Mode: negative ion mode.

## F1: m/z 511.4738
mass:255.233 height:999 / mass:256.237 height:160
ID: Ion formula C32H63O4-; adduct and structure open. Eluted at 538 s.

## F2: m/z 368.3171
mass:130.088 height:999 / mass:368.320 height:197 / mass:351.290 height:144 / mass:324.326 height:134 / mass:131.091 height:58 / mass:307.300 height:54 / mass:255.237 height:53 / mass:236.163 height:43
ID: Ion C22H42NO3-, likely [M-H]- of C22H43NO3; structure open. Class: Carboxylic acids and derivatives. Eluted at 466 s.
Candidates for C22H43NO3 [M-H]-, with the chance of each: Leu-C16:0, CCCCCCCCCCCCCCCC(=O)NC(CC(C)C)C(=O)O, p=0.30 | N-Palmitoyl isoleucine, CCCCCCCCCCCCCCCC(=O)NC(C(=O)O)C(C)CC, p=0.12 | none of these, p=0.58

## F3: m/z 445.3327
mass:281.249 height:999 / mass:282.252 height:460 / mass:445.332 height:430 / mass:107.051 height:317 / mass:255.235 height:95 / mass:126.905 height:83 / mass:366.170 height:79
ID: Ion formula C28H45O4-; adduct and structure open. Eluted at 548 s.

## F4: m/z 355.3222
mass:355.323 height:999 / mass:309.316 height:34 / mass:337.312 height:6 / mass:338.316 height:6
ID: Ion formula C22H43O3-; adduct and structure open. Class: Fatty Acyls. Eluted at 541 s.

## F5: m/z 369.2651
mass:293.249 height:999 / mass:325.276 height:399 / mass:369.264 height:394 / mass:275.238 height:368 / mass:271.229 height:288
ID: Ion formula C21H37O5-; adduct and structure open. Eluted at 511 s.

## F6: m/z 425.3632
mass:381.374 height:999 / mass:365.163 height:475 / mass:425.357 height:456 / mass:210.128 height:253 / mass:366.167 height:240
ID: Ion formula C26H49O4-; adduct and structure open. Class: Fatty Acyls. Eluted at 525 s.

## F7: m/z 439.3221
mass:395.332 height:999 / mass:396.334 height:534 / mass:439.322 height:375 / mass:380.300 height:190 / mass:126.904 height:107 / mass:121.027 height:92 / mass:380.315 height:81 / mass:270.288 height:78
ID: Ion C29H43O3-, likely [M-H]- of C29H44O3; structure open. Eluted at 499 s.

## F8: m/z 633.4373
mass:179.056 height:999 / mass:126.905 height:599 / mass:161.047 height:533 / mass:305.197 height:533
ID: Ion formula C37H61O8-; adduct and structure open. Eluted at 634 s.

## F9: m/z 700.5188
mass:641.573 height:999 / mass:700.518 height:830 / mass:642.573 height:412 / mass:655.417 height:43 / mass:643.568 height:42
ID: Unknown. Eluted at 564 s.

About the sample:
Source: Asparagopsis taxiformis
MS platform: Bruker timsTOF
Material: gametophyte thalli
Time: Spring
Sampling year: 2022
Sample: sample source: sample; month: 4
Study: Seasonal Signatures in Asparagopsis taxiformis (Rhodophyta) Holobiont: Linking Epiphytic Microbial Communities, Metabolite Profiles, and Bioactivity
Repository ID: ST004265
